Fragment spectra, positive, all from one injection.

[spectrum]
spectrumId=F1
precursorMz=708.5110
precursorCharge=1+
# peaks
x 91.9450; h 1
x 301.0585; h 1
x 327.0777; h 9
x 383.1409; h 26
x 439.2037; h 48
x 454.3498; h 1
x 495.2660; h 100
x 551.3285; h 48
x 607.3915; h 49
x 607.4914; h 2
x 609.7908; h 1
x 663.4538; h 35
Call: Unknown. tR 667 s.

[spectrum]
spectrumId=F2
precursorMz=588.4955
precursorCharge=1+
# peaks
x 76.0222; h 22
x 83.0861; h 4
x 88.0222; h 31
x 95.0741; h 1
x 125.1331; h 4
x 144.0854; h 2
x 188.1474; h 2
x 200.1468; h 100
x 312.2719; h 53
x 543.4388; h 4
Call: Unassigned. tR 723 s.

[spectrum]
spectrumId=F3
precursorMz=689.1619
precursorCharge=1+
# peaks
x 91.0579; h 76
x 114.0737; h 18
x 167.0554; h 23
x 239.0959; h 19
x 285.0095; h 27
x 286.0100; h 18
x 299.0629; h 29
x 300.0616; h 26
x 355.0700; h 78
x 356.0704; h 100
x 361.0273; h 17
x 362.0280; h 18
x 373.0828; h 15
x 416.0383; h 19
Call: No annotation. tR 710 s.

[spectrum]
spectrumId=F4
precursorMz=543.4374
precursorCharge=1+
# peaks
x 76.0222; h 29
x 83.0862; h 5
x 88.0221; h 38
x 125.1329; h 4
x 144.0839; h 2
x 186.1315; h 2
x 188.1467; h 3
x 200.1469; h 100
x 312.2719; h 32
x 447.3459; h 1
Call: No confident match or formula. tR 725 s.

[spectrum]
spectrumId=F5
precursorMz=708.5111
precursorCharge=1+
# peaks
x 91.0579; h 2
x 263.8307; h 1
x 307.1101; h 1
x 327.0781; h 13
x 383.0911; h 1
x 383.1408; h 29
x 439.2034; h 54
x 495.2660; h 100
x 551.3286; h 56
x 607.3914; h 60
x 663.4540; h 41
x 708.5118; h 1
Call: Not annotated. tR 655 s.

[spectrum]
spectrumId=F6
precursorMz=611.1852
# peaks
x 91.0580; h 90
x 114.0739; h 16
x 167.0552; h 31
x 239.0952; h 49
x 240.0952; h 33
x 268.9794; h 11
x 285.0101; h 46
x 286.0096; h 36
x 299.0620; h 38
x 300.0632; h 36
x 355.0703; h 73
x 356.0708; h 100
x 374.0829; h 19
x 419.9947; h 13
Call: Unassigned. tR 744 s.

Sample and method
Source given for the study: environmental samples
MS platform: Q Exactive
Preparation in this study: Solid-phase extraction (PPL) of seawater DOM; 2D-LC with first-dimension fractionation, then reversed-phase LC-MS/MS on Q Exactive, acidic and basic conditions.
Setting: surface seawater, pier
Material: seawater dissolved organic matter
Method: acidic mobile phase
Study: 2D-DOM I
